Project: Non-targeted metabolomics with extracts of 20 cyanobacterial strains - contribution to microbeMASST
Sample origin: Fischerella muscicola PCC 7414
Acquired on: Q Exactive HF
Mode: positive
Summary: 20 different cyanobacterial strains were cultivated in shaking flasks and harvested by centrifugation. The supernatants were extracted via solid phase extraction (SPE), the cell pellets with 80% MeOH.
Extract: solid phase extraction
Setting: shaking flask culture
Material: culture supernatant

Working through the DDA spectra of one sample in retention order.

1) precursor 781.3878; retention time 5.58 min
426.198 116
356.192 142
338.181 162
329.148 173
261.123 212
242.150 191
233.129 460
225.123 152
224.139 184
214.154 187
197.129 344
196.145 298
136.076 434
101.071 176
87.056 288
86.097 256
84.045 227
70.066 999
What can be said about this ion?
C38H53N8O10+; most likely C38H52N8O10 as [M+H]+. No structure assigned. Likely class: Polypeptides. Estimated probability 0.94.
Peak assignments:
m/z 356.192 C14H30NO9+
m/z 329.148 C14H17N8O2+
m/z 261.123 C12H15N5O2+•
m/z 242.150 C11H20N3O3+
m/z 233.129 C13H17N2O2+
m/z 225.123 C11H17N2O3+
m/z 197.129 C10H17N2O2+
m/z 196.145 C10H18N3O+
m/z 136.076 C8H10NO+
m/z 101.071 C4H9N2O+
m/z 87.056 C3H7N2O+
m/z 86.097 C5H12N+
m/z 84.045 C4H6NO+
m/z 70.066 C4H8N+

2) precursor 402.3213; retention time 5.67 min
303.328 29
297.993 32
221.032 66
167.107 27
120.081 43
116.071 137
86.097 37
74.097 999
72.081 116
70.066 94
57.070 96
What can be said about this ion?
Best ion formula, uncertain: C22H44NO5+. Estimated probability 0.80.
Peak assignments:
m/z 120.081 C8H10N+
m/z 116.071 C5H10NO2+
m/z 74.097 C4H12N+
m/z 72.081 C4H10N+
m/z 70.066 C4H8N+
m/z 57.070 C4H9+

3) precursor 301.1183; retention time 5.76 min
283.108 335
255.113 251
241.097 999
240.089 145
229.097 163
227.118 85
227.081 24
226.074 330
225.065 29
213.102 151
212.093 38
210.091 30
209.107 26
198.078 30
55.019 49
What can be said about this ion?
C16H17N2O4+; most likely C16H16N2O4 as [M+H]+. No structure assigned. Estimated probability 0.91.
Peak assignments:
m/z 283.108 C16H15N2O3+ (H2O lost)
m/z 255.113 C15H15N2O2+ (CH2O2 lost)
m/z 241.097 C14H13N2O2+ (C2H4O2 lost)
m/z 240.089 C14H12N2O2+•
m/z 229.097 C13H13N2O2+ (C3H4O2 lost)
m/z 227.118 C14H15N2O+ (C2H2O3 lost)
m/z 226.074 C13H10N2O2+•
m/z 213.102 C13H13N2O+ (C3H4O3 lost)
m/z 55.019 C3H3O+
Candidates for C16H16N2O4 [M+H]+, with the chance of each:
C=CC1=C(C)C(=CC2=NC(=O)C(CCC(=O)O)=C2C)NC1=O, p=14%
other, p=86%

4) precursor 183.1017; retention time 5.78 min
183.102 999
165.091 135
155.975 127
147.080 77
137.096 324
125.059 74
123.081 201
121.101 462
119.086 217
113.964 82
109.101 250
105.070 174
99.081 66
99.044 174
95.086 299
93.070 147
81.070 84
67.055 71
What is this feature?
C10H15O3+; most likely C10H14O3 as [M+H]+. No structure assigned. Estimated probability 0.89.
Peak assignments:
m/z 183.102 C10H15O3+ precursor
m/z 165.091 C10H13O2+ (H2O lost)
m/z 147.080 C10H11O+ (2 H2O lost)
m/z 137.096 C9H13O+ (CH2O2 lost)
m/z 125.059 C7H9O2+ (C3H6O lost)
m/z 123.081 C8H11O+ (C2H4O2 lost)
m/z 121.101 C9H13+ (CH2O3 lost)
m/z 119.086 C9H11+ (CH2O2 + H2O lost)
m/z 109.101 C8H13+ (C2H2O3 lost)
m/z 105.070 C8H9+ (C2H6O3 lost)
m/z 99.081 C6H11O+ (C4H4O2 lost)
m/z 99.044 C5H7O2+ (C5H8O lost)
m/z 95.086 C7H11+ (C3H4O3 lost)
m/z 93.070 C7H9+ (C3H6O3 lost)
m/z 81.070 C6H9+ (C4H6O3 lost)
m/z 67.055 C5H7+ (C5H8O3 lost)

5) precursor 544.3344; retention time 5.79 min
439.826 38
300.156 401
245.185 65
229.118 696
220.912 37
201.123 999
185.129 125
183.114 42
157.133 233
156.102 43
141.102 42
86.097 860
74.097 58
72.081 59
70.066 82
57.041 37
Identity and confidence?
C25H46N5O8+; most likely C25H45N5O8 as [M+H]+. No structure assigned. Estimated probability 0.97.
Peak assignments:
m/z 300.156 C13H22N3O5+
m/z 229.118 C10H17N2O4+
m/z 201.123 C9H17N2O3+
m/z 185.129 C9H17N2O2+
m/z 183.114 C9H15N2O2+
m/z 157.133 C8H17N2O+
m/z 156.102 C8H14NO2+
m/z 141.102 C7H13N2O+
m/z 86.097 C5H12N+
m/z 74.097 C4H12N+
m/z 72.081 C4H10N+
m/z 70.066 C4H8N+

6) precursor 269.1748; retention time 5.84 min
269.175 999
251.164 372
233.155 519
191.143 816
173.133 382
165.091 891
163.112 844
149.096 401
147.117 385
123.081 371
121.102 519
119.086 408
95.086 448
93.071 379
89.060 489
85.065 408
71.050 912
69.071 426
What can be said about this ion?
Composition C15H25O4+; not identified further. Estimated probability 0.99.
Peak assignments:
m/z 269.175 C15H25O4+ precursor
m/z 251.164 C15H23O3+ (H2O lost)
m/z 233.155 C15H21O2+ (2 H2O lost)
m/z 191.143 C13H19O+ (C2H6O3 lost)
m/z 173.133 C13H17+ (C2H8O4 lost)
m/z 165.091 C10H13O2+ (C5H12O2 lost)
m/z 163.112 C11H15O+ (C4H10O3 lost)
m/z 149.096 C10H13O+ (C5H12O3 lost)
m/z 147.117 C11H15+ (C4H10O4 lost)
m/z 123.081 C8H11O+ (C7H14O3 lost)
m/z 121.102 C9H13+ (C6H12O4 lost)
m/z 119.086 C9H11+ (C6H14O4 lost)
m/z 95.086 C7H11+ (C8H14O4 lost)
m/z 93.071 C7H9+ (C8H16O4 lost)
m/z 85.065 C5H9O+ (C10H16O3 lost)
m/z 71.050 C4H7O+ (C11H18O3 lost)
m/z 69.071 C5H9+

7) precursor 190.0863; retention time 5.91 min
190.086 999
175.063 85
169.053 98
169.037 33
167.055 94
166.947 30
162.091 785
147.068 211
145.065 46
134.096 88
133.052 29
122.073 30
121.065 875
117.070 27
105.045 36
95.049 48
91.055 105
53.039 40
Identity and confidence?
Composition C11H12NO2+; not identified further. Estimated probability 1.00.
Peak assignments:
m/z 190.086 C11H12NO2+ precursor
m/z 162.091 C10H12NO+ (CO lost)
m/z 147.068 C9H9NO+•
m/z 145.065 C10H9O+ (CH3NO lost)
m/z 134.096 C9H12N+ (C2O2 lost)
m/z 121.065 C8H9O+ (C3H3NO lost)
m/z 95.049 C6H7O+ (C5H5NO lost)
m/z 91.055 C7H7+ (C4H5NO2 lost)
m/z 53.039 C4H5+ (C7H7NO2 lost)

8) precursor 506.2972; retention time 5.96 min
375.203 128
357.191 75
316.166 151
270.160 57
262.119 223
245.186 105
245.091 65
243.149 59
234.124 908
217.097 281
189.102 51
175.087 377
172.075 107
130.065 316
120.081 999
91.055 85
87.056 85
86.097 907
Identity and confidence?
C25H40N5O6+; most likely C25H39N5O6 as [M+H]+. No structure assigned. Likely class: Polypeptides. Estimated probability 0.96.
Peak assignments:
m/z 375.203 C19H27N4O4+ (C6H13NO2 lost)
m/z 316.166 C17H22N3O3+ (C8H18N2O3 lost)
m/z 262.119 C13H16N3O3+
m/z 245.186 C12H25N2O3+
m/z 234.124 C12H16N3O2+
m/z 217.097 C12H13N2O2+
m/z 189.102 C11H13N2O+
m/z 175.087 C10H11N2O+
m/z 172.075 C9H8N4+•
m/z 130.065 C9H8N+
m/z 120.081 C8H10N+
m/z 91.055 C7H7+
m/z 87.056 C3H7N2O+
m/z 86.097 C5H12N+

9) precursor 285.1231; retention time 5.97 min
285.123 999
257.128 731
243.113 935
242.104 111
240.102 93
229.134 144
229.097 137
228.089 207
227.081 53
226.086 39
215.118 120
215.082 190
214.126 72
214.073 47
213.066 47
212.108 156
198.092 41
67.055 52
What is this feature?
Composition C16H17N2O3+; not identified further. Estimated probability 0.99.
Peak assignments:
m/z 285.123 C16H17N2O3+ precursor
m/z 257.128 C15H17N2O2+ (CO lost)
m/z 243.113 C14H15N2O2+ (C2H2O lost)
m/z 240.102 C15H14NO2+ (CH3NO lost)
m/z 229.134 C14H17N2O+ (C2O2 lost)
m/z 229.097 C13H13N2O2+ (C3H4O lost)
m/z 228.089 C13H12N2O2+•
m/z 226.086 C14H12NO2+ (C2H5NO lost)
m/z 215.118 C13H15N2O+ (C3H2O2 lost)
m/z 215.082 C12H11N2O2+ (C4H6O lost)
m/z 213.066 C12H9N2O2+ (C4H8O lost)
m/z 212.108 C14H14NO+ (C2H3NO2 lost)
m/z 198.092 C13H12NO+ (C3H5NO2 lost)
m/z 67.055 C5H7+
Candidates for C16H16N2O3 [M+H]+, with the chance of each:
CCCc1cc(=O)[nH]c2c1C(=O)C1=C(NC=CC1C)C2=O, p=6%
CCC1=C(C)C(=O)n2c1cc1c(C)c(C=O)c(C)n1c2=O, p=4%
other, p=90%

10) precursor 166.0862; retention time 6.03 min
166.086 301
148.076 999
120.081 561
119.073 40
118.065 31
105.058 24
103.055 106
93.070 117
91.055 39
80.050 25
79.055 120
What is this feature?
Composition C9H12NO2+; not identified further. May be an in-source fragment. Estimated probability 1.00.
Peak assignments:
m/z 166.086 C9H12NO2+ precursor
m/z 148.076 C9H10NO+ (H2O lost)
m/z 120.081 C8H10N+ (CH2O2 lost)
m/z 103.055 C8H7+ (CH5NO2 lost)
m/z 93.070 C7H9+ (C2H3NO2 lost)
m/z 79.055 C6H7+ (C3H5NO2 lost)

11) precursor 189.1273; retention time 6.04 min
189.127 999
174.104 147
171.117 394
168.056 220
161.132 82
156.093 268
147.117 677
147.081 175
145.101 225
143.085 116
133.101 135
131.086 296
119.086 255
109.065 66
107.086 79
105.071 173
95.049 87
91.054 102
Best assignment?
Composition C13H17O+; not identified further. Estimated probability 1.00.
Peak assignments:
m/z 189.127 C13H17O+ precursor
m/z 174.104 C12H14O+•
m/z 171.117 C13H15+ (H2O lost)
m/z 161.132 C12H17+ (CO lost)
m/z 156.093 C12H12+•
m/z 147.117 C11H15+ (C2H2O lost)
m/z 147.081 C10H11O+ (C3H6 lost)
m/z 145.101 C11H13+ (C2H4O lost)
m/z 143.085 C11H11+ (C2H6O lost)
m/z 133.101 C10H13+ (C3H4O lost)
m/z 131.086 C10H11+ (C3H6O lost)
m/z 119.086 C9H11+ (C4H6O lost)
m/z 109.065 C7H9O+ (C6H8 lost)
m/z 107.086 C8H11+ (C5H6O lost)
m/z 105.071 C8H9+ (C5H8O lost)
m/z 95.049 C6H7O+ (C7H10 lost)
m/z 91.054 C7H7+ (C6H10O lost)

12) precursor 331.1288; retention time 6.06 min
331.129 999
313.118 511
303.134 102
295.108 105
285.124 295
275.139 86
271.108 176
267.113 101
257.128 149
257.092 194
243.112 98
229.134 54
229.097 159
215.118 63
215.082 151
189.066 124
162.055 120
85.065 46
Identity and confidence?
Composition C17H19N2O5+; not identified further. Estimated probability 0.99.
Peak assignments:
m/z 331.129 C17H19N2O5+ precursor
m/z 313.118 C17H17N2O4+ (H2O lost)
m/z 295.108 C17H15N2O3+ (2 H2O lost)
m/z 285.124 C16H17N2O3+ (CH2O2 lost)
m/z 275.139 C15H19N2O3+ (C2O2 lost)
m/z 271.108 C15H15N2O3+ (C2H4O2 lost)
m/z 267.113 C16H15N2O2+ (CH2O2 + H2O lost)
m/z 257.092 C14H13N2O3+ (C3H6O2 lost)
m/z 229.134 C14H17N2O+ (C3H2O4 lost)
m/z 229.097 C13H13N2O2+ (C4H6O3 lost)
m/z 215.118 C13H15N2O+ (C4H4O4 lost)
m/z 215.082 C12H11N2O2+ (C5H8O3 lost)
m/z 189.066 C10H9N2O2+ (C7H10O3 lost)
m/z 162.055 C9H8NO2+ (C8H11NO3 lost)
m/z 85.065 C5H9O+

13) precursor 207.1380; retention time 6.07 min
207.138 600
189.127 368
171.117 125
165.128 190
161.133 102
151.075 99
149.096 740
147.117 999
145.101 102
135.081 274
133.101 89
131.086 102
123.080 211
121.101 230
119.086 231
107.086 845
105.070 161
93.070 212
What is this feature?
Composition C13H19O2+; not identified further. Estimated probability 0.98.
Peak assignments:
m/z 207.138 C13H19O2+ precursor
m/z 189.127 C13H17O+ (H2O lost)
m/z 171.117 C13H15+ (2 H2O lost)
m/z 165.128 C11H17O+ (C2H2O lost)
m/z 161.133 C12H17+ (CH2O2 lost)
m/z 151.075 C9H11O2+ (C4H8 lost)
m/z 149.096 C10H13O+ (C3H6O lost)
m/z 147.117 C11H15+ (C2H4O2 lost)
m/z 145.101 C11H13+ (C2H6O2 lost)
m/z 135.081 C9H11O+ (C4H8O lost)
m/z 133.101 C10H13+ (C3H6O2 lost)
m/z 131.086 C10H11+ (C3H8O2 lost)
m/z 123.080 C8H11O+ (C5H8O lost)
m/z 121.101 C9H13+ (C4H6O2 lost)
m/z 119.086 C9H11+ (C4H8O2 lost)
m/z 107.086 C8H11+ (C5H8O2 lost)
m/z 105.070 C8H9+ (C5H10O2 lost)
m/z 93.070 C7H9+ (C6H10O2 lost)
Candidates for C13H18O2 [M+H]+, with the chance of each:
3,5,5-trimethyl-4-[(E)-3-oxobut-1-enyl]cyclohex-2-en-1-one, CC(=O)C=CC1C(C)=CC(=O)CC1(C)C, p=8%
4-Oxo-b-ionone, CC(=O)C=CC1=C(C)C(=O)CCC1(C)C, p=3%
other, p=89%

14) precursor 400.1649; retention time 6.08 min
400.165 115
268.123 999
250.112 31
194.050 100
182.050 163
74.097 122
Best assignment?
C16H26N5O5S+; most likely C16H25N5O5S as [M+H]+. No structure assigned. Likely class: Purine nucleosides. Estimated probability 0.97.
Peak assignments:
m/z 400.165 C16H26N5O5S+ precursor
m/z 74.097 C4H12N+
Candidates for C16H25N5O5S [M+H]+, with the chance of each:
CSc1nc(NCCC(C)CO)c2ncn(C3OC(CO)C(O)C3O)c2n1, p=46%
other, p=54%

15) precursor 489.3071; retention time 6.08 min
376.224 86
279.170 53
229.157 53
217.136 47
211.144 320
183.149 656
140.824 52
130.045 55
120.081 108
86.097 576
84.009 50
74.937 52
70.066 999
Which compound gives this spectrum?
C26H41N4O5+; most likely C26H40N4O5 as [M+H]+. No structure assigned. Likely class: Polypeptides. Estimated probability 0.97.
Peak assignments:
m/z 376.224 C20H30N3O4+ (C6H11NO lost)
m/z 279.170 C15H23N2O3+
m/z 211.144 C11H19N2O2+
m/z 183.149 C10H19N2O+
m/z 120.081 C8H10N+
m/z 86.097 C5H12N+
m/z 84.009 C3H2NO2+
m/z 70.066 C4H8N+
Candidates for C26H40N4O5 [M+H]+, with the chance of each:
CCC(C)C(NC(=O)C(NC(=O)C1CCCN1C(=O)C(N)Cc1ccccc1)C(C)CC)C(=O)O (in silico), p=8%
CCC(C)C(NC(=O)C1CCCN1C(=O)C(N)Cc1ccccc1)C(=O)NC(CC(C)C)C(=O)O (in silico), p=4%
CCC(C)C(NC(=O)C(CC(C)C)NC(=O)C1CCCN1C(=O)C(N)Cc1ccccc1)C(=O)O (in silico), p=3%
other, p=85%

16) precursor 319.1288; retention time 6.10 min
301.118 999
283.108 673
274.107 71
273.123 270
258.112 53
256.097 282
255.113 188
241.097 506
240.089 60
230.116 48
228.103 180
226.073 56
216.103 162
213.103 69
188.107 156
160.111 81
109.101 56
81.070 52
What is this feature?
C16H19N2O5+; most likely C16H18N2O5 as [M+H]+. No structure assigned. Estimated probability 0.95.
Peak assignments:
m/z 301.118 C16H17N2O4+ (H2O lost)
m/z 283.108 C16H15N2O3+ (2 H2O lost)
m/z 274.107 C15H16NO4+ (CH3NO lost)
m/z 258.112 C15H16NO3+ (CH3NO2 lost)
m/z 256.097 C15H14NO3+ (CH5NO2 lost)
m/z 255.113 C15H15N2O2+ (CH2O2 + H2O lost)
m/z 241.097 C14H13N2O2+ (C2H6O3 lost)
m/z 228.103 C14H14NO2+ (C2H5NO3 lost)
m/z 216.103 C13H14NO2+ (C3H5NO3 lost)
m/z 213.103 C13H13N2O+ (C3H6O4 lost)
m/z 188.107 C12H14NO+ (C4H5NO4 lost)
m/z 109.101 C8H13+
m/z 81.070 C6H9+

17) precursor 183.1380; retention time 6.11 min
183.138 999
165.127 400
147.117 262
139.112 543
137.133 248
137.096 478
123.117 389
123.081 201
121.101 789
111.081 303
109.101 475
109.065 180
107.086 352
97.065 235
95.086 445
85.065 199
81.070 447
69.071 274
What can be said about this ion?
Composition C11H19O2+; not identified further. Estimated probability 1.00.
Peak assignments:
m/z 183.138 C11H19O2+ precursor
m/z 165.127 C11H17O+ (H2O lost)
m/z 147.117 C11H15+ (2 H2O lost)
m/z 139.112 C9H15O+ (C2H4O lost)
m/z 137.133 C10H17+ (CH2O2 lost)
m/z 137.096 C9H13O+ (C2H6O lost)
m/z 123.117 C9H15+ (C2H4O2 lost)
m/z 123.081 C8H11O+ (C3H8O lost)
m/z 121.101 C9H13+ (C2H6O2 lost)
m/z 111.081 C7H11O+ (C4H8O lost)
m/z 109.101 C8H13+ (C3H6O2 lost)
m/z 109.065 C7H9O+ (C4H10O lost)
m/z 107.086 C8H11+ (C3H8O2 lost)
m/z 97.065 C6H9O+ (C5H10O lost)
m/z 95.086 C7H11+ (C4H8O2 lost)
m/z 85.065 C5H9O+ (C6H10O lost)
m/z 81.070 C6H9+ (C5H10O2 lost)
m/z 69.071 C5H9+ (C6H10O2 lost)
Candidates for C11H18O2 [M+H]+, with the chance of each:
4-(2-hydroxyethyl)-3,5,5-trimethylcyclohex-2-en-1-one, CC1=CC(=O)CC(C)(C)C1CCO, p=12%
other, p=88%

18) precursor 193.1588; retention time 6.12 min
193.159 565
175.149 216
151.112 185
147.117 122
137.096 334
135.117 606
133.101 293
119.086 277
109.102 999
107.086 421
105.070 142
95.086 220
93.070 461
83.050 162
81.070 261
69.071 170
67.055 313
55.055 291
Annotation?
C13H21O+; most likely C13H20O as [M+H]+. No structure assigned. Estimated probability 0.74.
Peak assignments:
m/z 193.159 C13H21O+ precursor
m/z 175.149 C13H19+ (H2O lost)
m/z 151.112 C10H15O+ (C3H6 lost)
m/z 147.117 C11H15+ (C2H6O lost)
m/z 137.096 C9H13O+ (C4H8 lost)
m/z 135.117 C10H15+ (C3H6O lost)
m/z 133.101 C10H13+ (C3H8O lost)
m/z 119.086 C9H11+ (C4H10O lost)
m/z 109.102 C8H13+ (C5H8O lost)
m/z 107.086 C8H11+ (C5H10O lost)
m/z 105.070 C8H9+ (C5H12O lost)
m/z 95.086 C7H11+ (C6H10O lost)
m/z 93.070 C7H9+ (C6H12O lost)
m/z 83.050 C5H7O+ (C8H14 lost)
m/z 81.070 C6H9+ (C7H12O lost)
m/z 69.071 C5H9+ (C8H12O lost)
m/z 67.055 C5H7+ (C8H14O lost)
m/z 55.055 C4H7+ (C9H14O lost)
Candidates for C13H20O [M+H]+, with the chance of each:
Ionone, CC(=O)C=CC1C(C)=CCCC1(C)C, p=13%
pseudoionone, CC(=O)C=CC=C(C)CCC=C(C)C, p=13%
Edulan II, CC1CC=C2C(C)(C)CC=CC2(C)O1, p=3%
other, p=71%

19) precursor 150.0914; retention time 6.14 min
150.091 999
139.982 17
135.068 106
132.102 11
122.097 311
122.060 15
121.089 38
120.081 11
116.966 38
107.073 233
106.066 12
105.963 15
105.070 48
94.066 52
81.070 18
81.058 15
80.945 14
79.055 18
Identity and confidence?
[M+H]+ of C9H11NO. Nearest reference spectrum 4-(Dimethylamino)benzaldehyde, c1(C=O)ccc(N(C)C)cc1; the fit is partial, so an isomer is as likely. Could also be N-(2,4-Dimethylphenyl)formamide (Cc1ccc(NC=O)c(C)c1). (Benzene and substituted derivatives).
Peak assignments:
m/z 150.091 C9H12NO+ precursor
m/z 135.068 C8H9NO+•
m/z 122.097 C8H12N+ (CO lost)
m/z 121.089 C8H11N+•
m/z 120.081 C8H10N+ (CH2O lost)
m/z 107.073 C7H9N+•
m/z 106.066 C7H8N+ (C2H4O lost)

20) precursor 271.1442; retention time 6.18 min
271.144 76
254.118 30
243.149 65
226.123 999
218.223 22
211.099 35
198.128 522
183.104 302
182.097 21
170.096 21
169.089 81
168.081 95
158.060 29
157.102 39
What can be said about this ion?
C16H19N2O2+; most likely C16H18N2O2 as [M+H]+. No structure assigned. Estimated probability 0.90.
Peak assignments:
m/z 271.144 C16H19N2O2+ precursor
m/z 243.149 C15H19N2O+ (CO lost)
m/z 226.123 C15H16NO+ (CH3NO lost)
m/z 198.128 C14H16N+ (C2H3NO2 lost)
m/z 183.104 C13H13N+•
m/z 168.081 C12H10N+ (C4H9NO2 lost)
Candidates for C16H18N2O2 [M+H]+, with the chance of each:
CC1=CC(C)(C)N2C(=O)C(NC=O)c3cc(C)cc1c32, p=7%
CC(=CCc1ccc2c(c1)NC(=O)C2=C(C)C)C(N)=O, p=7%
CC1=CC(C)(C)N2C(=O)C(NC=O)c3c(C)ccc1c32, p=7%
other, p=79%
